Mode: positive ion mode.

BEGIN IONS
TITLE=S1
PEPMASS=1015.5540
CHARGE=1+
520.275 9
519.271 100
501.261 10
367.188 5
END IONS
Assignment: Composition C60H80NaO12+; not identified further. Energy setting: 27.5.
Peak formulas, by exact mass: 519.271 C30H40NaO6+; 501.261 C30H38NaO5+; 367.188 C21H28NaO4+

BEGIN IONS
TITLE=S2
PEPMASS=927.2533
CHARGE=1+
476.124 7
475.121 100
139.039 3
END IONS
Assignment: Composition C42H48NaO22+; not identified further. Energy setting: 27.5.
Peak formulas, by exact mass: 475.121 C21H24NaO11+

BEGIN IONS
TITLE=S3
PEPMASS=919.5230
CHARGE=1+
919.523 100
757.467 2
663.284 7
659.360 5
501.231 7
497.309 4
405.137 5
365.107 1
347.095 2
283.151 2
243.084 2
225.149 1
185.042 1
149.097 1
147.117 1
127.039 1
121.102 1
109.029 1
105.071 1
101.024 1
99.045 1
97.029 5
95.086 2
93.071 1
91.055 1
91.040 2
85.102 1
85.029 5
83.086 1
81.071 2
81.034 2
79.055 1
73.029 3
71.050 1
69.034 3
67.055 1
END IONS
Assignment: C44H80NaO18+; most likely C44H80O18 as [M+Na]+. No structure assigned. Energy setting: 27.5.
Peak formulas, by exact mass: 919.523 C44H80NaO18+ (precursor); 663.284 C28H48NaO16+; 501.231 C22H38NaO11+; 497.309 C25H46NaO8+; 405.137 C15H26NaO11+; 365.107 C12H22NaO11+; 347.095 C12H20NaO10+; 283.151 C13H24NaO5+; 243.084 C9H16NaO6+; 225.149 C13H21O3+; 185.042 C6H10NaO5+; 149.097 C10H13O+; 147.117 C11H15+; 127.039 C6H7O3+; 121.102 C9H13+; 109.029 C6H5O2+; 105.071 C8H9+; 101.024 C4H5O3+; 99.045 C5H7O2+; 97.029 C5H5O2+; 95.086 C7H11+; 93.071 C7H9+; 91.055 C7H7+; 91.040 C3H7O3+; 85.102 C6H13+; 85.029 C4H5O2+; 83.086 C6H11+; 81.071 C6H9+; 81.034 C5H5O+; 79.055 C6H7+; 73.029 C3H5O2+; 71.050 C4H7O+; 69.034 C4H5O+; 67.055 C5H7+

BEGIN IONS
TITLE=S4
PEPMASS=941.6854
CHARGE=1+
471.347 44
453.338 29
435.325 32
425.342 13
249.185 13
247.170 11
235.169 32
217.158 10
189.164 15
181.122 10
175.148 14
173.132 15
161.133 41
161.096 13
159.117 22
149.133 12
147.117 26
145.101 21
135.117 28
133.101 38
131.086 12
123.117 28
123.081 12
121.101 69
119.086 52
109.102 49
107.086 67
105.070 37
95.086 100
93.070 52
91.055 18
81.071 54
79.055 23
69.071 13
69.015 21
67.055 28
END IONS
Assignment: Composition C60H93O8+; not identified further. Energy setting: 27.5.
Peak formulas, by exact mass: 471.347 C30H47O4+; 453.338 C30H45O3+; 435.325 C30H43O2+; 425.342 C29H45O2+; 249.185 C16H25O2+; 247.170 C16H23O2+; 235.169 C15H23O2+; 217.158 C15H21O+; 189.164 C14H21+; 181.122 C11H17O2+; 175.148 C13H19+; 173.132 C13H17+; 161.133 C12H17+; 161.096 C11H13O+; 159.117 C12H15+; 149.133 C11H17+; 147.117 C11H15+; 145.101 C11H13+; 135.117 C10H15+; 133.101 C10H13+; 131.086 C10H11+; 123.117 C9H15+; 123.081 C8H11O+; 121.101 C9H13+; 119.086 C9H11+; 109.102 C8H13+; 107.086 C8H11+; 105.070 C8H9+; 95.086 C7H11+; 93.070 C7H9+; 91.055 C7H7+; 81.071 C6H9+; 79.055 C6H7+; 69.071 C5H9+; 67.055 C5H7+
Ranked candidates for C30H46O4 [2M+H]+: Kadsuracoccinic acid C, C=C(C)C1CCC2C(=CCC3(C)C(C(C)CCC=C(C)C(=O)O)CCC23C)C1(C)CCC(=O)O: 0.26; Nigranoic acid, C=C(C)C1CCC2C3(C)CCC(C(C)CCC=C(C)C(=O)O)C3(C)CCC23CC13CCC(=O)O: 0.17; Lansic acid, C=C(C)C1CCC(=C)C(CCC2C(C)=CCC(C(=C)C)C2(C)CCC(=O)O)C1(C)CCC(=O)O: 0.06; Lippiolidolic acid, C=C(C)C1OC(=O)CC2(C)CCC3(C)C(CCC4C(C)(CCC(=O)O)C(C(=C)C)CCC43C)C12: 0.05; none of these: 0.46

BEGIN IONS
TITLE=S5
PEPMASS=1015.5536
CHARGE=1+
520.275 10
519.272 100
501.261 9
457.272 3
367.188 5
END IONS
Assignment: Composition C60H80NaO12+; not identified further. Energy setting: 27.5.
Peak formulas, by exact mass: 519.272 C30H40NaO6+; 501.261 C30H38NaO5+; 367.188 C21H28NaO4+

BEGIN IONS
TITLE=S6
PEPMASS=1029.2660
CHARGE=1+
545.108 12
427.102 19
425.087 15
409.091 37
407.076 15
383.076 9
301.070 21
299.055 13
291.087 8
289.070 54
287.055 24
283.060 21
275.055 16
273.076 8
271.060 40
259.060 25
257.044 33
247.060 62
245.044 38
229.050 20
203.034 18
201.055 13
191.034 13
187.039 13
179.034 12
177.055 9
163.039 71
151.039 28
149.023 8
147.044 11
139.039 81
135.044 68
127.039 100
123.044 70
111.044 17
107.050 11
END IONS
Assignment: C51H49O23+; most likely C51H48O23 as [M+H]+. No structure assigned. Likely class: Flavonoids. Energy setting: 27.5.
Peak formulas, by exact mass: 427.102 C22H19O9+; 425.087 C22H17O9+; 409.091 C22H17O8+; 407.076 C22H15O8+; 383.076 C20H15O8+; 301.070 C16H13O6+; 299.055 C16H11O6+; 291.087 C15H15O6+; 289.070 C15H13O6+; 287.055 C15H11O6+; 283.060 C16H11O5+; 275.055 C14H11O6+; 273.076 C15H13O5+; 271.060 C15H11O5+; 259.060 C14H11O5+; 257.044 C14H9O5+; 247.060 C13H11O5+; 245.044 C13H9O5+; 229.050 C13H9O4+; 203.034 C11H7O4+; 201.055 C12H9O3+; 191.034 C10H7O4+; 187.039 C11H7O3+; 179.034 C9H7O4+; 177.055 C10H9O3+; 163.039 C9H7O3+; 151.039 C8H7O3+; 149.023 C8H5O3+; 147.044 C9H7O2+; 139.039 C7H7O3+; 135.044 C8H7O2+; 127.039 C6H7O3+; 123.044 C7H7O2+; 111.044 C6H7O2+; 107.050 C7H7O+

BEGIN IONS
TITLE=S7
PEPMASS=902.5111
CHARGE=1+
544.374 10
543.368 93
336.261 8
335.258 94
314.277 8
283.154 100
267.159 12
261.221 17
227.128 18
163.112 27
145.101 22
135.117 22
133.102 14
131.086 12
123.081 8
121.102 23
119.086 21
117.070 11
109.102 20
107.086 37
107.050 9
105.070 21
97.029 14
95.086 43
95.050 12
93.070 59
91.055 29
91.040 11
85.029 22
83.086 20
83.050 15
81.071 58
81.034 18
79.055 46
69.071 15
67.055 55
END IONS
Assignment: C45H76NO17+; most likely C45H72O17 as [M+NH4]+. No structure assigned. Energy setting: 27.5.
Peak formulas, by exact mass: 543.368 C33H51O6+; 335.258 C21H35O3+; 283.154 C15H23O5+; 267.159 C15H23O4+; 261.221 C18H29O+; 227.128 C12H19O4+; 163.112 C11H15O+; 145.101 C11H13+; 135.117 C10H15+; 133.102 C10H13+; 131.086 C10H11+; 123.081 C8H11O+; 121.102 C9H13+; 119.086 C9H11+; 117.070 C9H9+; 109.102 C8H13+; 107.086 C8H11+; 107.050 C7H7O+; 105.070 C8H9+; 97.029 C5H5O2+; 95.086 C7H11+; 95.050 C6H7O+; 93.070 C7H9+; 91.055 C7H7+; 91.040 C3H7O3+; 85.029 C4H5O2+; 83.086 C6H11+; 83.050 C5H7O+; 81.071 C6H9+; 81.034 C5H5O+; 79.055 C6H7+; 69.071 C5H9+; 67.055 C5H7+

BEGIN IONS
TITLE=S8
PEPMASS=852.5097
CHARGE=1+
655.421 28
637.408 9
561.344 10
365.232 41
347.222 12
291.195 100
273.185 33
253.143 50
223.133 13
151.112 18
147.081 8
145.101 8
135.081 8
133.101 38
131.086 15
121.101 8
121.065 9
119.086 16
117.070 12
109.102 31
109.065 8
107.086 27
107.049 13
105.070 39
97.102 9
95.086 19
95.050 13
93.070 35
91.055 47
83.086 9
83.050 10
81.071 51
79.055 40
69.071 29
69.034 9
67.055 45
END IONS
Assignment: C45H74NO14+; most likely C45H70O14 as [M+NH4]+. No structure assigned. Energy setting: 27.5.
Peak formulas, by exact mass: 655.421 C39H59O8+ (C6H15NO6 lost); 561.344 C32H49O8+; 365.232 C21H33O5+; 347.222 C21H31O4+; 291.195 C18H27O3+; 273.185 C18H25O2+; 253.143 C14H21O4+; 223.133 C13H19O3+; 151.112 C10H15O+; 147.081 C10H11O+; 145.101 C11H13+; 135.081 C9H11O+; 133.101 C10H13+; 131.086 C10H11+; 121.101 C9H13+; 121.065 C8H9O+; 119.086 C9H11+; 117.070 C9H9+; 109.102 C8H13+; 109.065 C7H9O+; 107.086 C8H11+; 107.049 C7H7O+; 105.070 C8H9+; 97.102 C7H13+; 95.086 C7H11+; 95.050 C6H7O+; 93.070 C7H9+; 91.055 C7H7+; 83.086 C6H11+; 83.050 C5H7O+; 81.071 C6H9+; 79.055 C6H7+; 69.071 C5H9+; 69.034 C4H5O+; 67.055 C5H7+

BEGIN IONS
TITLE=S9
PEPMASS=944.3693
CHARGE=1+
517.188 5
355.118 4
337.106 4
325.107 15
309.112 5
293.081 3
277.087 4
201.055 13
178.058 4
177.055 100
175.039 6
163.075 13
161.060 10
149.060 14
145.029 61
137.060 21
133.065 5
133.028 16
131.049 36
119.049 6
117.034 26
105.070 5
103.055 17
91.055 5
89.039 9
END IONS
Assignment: C50H58NO17+; most likely C50H54O17 as [M+NH4]+. No structure assigned. Energy setting: 27.5.
Peak formulas, by exact mass: 517.188 C30H29O8+; 325.107 C19H17O5+; 309.112 C19H17O4+; 201.055 C12H9O3+; 177.055 C10H9O3+; 175.039 C10H7O3+; 163.075 C10H11O2+; 161.060 C10H9O2+; 149.060 C9H9O2+; 145.029 C9H5O2+; 137.060 C8H9O2+; 133.065 C9H9O+; 133.028 C8H5O2+; 131.049 C9H7O+; 119.049 C8H7O+; 117.034 C8H5O+; 105.070 C8H9+; 103.055 C8H7+; 91.055 C7H7+; 89.039 C7H5+

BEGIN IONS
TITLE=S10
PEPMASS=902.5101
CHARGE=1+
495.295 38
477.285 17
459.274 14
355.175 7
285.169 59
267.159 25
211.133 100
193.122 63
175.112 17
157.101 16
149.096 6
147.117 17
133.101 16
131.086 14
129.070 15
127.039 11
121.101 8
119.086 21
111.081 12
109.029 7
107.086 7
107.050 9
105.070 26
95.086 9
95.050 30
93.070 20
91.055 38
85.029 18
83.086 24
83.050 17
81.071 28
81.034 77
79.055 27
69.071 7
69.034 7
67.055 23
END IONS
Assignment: C45H76NO17+; most likely C45H72O17 as [M+NH4]+. No structure assigned. Energy setting: 27.5.
Peak formulas, by exact mass: 495.295 C27H43O8+; 477.285 C27H41O7+; 459.274 C27H39O6+; 355.175 C18H27O7+; 285.169 C15H25O5+; 267.159 C15H23O4+; 211.133 C12H19O3+; 193.122 C12H17O2+; 175.112 C12H15O+; 157.101 C12H13+; 149.096 C10H13O+; 147.117 C11H15+; 133.101 C10H13+; 131.086 C10H11+; 129.070 C10H9+; 127.039 C6H7O3+; 121.101 C9H13+; 119.086 C9H11+; 111.081 C7H11O+; 109.029 C6H5O2+; 107.086 C8H11+; 107.050 C7H7O+; 105.070 C8H9+; 95.086 C7H11+; 95.050 C6H7O+; 93.070 C7H9+; 91.055 C7H7+; 85.029 C4H5O2+; 83.086 C6H11+; 83.050 C5H7O+; 81.071 C6H9+; 81.034 C5H5O+; 79.055 C6H7+; 69.071 C5H9+; 69.034 C4H5O+; 67.055 C5H7+

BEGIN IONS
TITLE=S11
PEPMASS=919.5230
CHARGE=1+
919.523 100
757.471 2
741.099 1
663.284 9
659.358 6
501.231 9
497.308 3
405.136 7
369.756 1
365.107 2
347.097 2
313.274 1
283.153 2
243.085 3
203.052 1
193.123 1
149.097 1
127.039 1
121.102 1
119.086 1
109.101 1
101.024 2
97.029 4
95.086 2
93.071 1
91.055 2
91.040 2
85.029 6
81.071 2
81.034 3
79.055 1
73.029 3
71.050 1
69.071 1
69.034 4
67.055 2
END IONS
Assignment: C44H80NaO18+; most likely C44H80O18 as [M+Na]+. No structure assigned. Likely class: Saccharolipids. Energy setting: 27.5.
Peak formulas, by exact mass: 919.523 C44H80NaO18+ (precursor); 757.471 C38H70NaO13+ (C6H10O5 lost); 663.284 C28H48NaO16+; 501.231 C22H38NaO11+; 497.308 C25H46NaO8+; 405.136 C15H26NaO11+; 365.107 C12H22NaO11+; 313.274 C19H37O3+; 243.085 C9H16NaO6+; 203.052 C6H12NaO6+; 193.123 C12H17O2+; 149.097 C10H13O+; 127.039 C6H7O3+; 121.102 C9H13+; 119.086 C9H11+; 109.101 C8H13+; 101.024 C4H5O3+; 97.029 C5H5O2+; 95.086 C7H11+; 93.071 C7H9+; 91.055 C7H7+; 91.040 C3H7O3+; 85.029 C4H5O2+; 81.071 C6H9+; 81.034 C5H5O+; 79.055 C6H7+; 73.029 C3H5O2+; 71.050 C4H7O+; 69.071 C5H9+; 69.034 C4H5O+; 67.055 C5H7+

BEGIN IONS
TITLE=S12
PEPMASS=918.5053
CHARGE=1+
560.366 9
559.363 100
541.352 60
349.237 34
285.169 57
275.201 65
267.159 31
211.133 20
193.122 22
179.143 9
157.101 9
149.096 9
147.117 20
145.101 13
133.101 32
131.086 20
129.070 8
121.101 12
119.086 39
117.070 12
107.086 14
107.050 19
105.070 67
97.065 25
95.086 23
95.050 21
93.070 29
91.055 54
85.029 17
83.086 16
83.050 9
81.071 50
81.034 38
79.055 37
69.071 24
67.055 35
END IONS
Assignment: C45H76NO18+; most likely C45H72O18 as [M+NH4]+. No structure assigned. Energy setting: 27.5.
Peak formulas, by exact mass: 559.363 C33H51O7+; 541.352 C33H49O6+; 349.237 C21H33O4+; 285.169 C15H25O5+; 275.201 C18H27O2+; 267.159 C15H23O4+; 211.133 C12H19O3+; 193.122 C12H17O2+; 179.143 C12H19O+; 157.101 C12H13+; 149.096 C10H13O+; 147.117 C11H15+; 145.101 C11H13+; 133.101 C10H13+; 131.086 C10H11+; 129.070 C10H9+; 121.101 C9H13+; 119.086 C9H11+; 117.070 C9H9+; 107.086 C8H11+; 107.050 C7H7O+; 105.070 C8H9+; 97.065 C6H9O+; 95.086 C7H11+; 95.050 C6H7O+; 93.070 C7H9+; 91.055 C7H7+; 85.029 C4H5O2+; 83.086 C6H11+; 83.050 C5H7O+; 81.071 C6H9+; 81.034 C5H5O+; 79.055 C6H7+; 69.071 C5H9+; 67.055 C5H7+

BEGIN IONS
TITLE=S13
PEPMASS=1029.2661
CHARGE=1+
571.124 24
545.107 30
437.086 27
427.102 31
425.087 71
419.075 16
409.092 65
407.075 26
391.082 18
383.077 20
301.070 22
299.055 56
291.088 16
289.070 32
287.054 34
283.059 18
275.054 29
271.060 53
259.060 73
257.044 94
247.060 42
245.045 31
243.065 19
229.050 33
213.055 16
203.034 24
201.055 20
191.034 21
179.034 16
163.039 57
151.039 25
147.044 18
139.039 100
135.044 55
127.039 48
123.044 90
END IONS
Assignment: C51H49O23+; most likely C51H48O23 as [M+H]+. No structure assigned. Energy setting: 27.5.
Peak formulas, by exact mass: 571.124 C31H23O11+; 437.086 C23H17O9+; 427.102 C22H19O9+; 425.087 C22H17O9+; 409.092 C22H17O8+; 391.082 C22H15O7+; 383.077 C20H15O8+; 299.055 C16H11O6+; 291.088 C15H15O6+; 271.060 C15H11O5+; 259.060 C14H11O5+; 257.044 C14H9O5+; 247.060 C13H11O5+; 245.045 C13H9O5+; 243.065 C14H11O4+; 229.050 C13H9O4+; 213.055 C13H9O3+; 203.034 C11H7O4+; 201.055 C12H9O3+; 191.034 C10H7O4+; 179.034 C9H7O4+; 163.039 C9H7O3+; 151.039 C8H7O3+; 147.044 C9H7O2+; 139.039 C7H7O3+; 135.044 C8H7O2+; 127.039 C6H7O3+; 123.044 C7H7O2+

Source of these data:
Species named by the depositors: Schisandra chinensis
Instrument: Q Exactive
Project: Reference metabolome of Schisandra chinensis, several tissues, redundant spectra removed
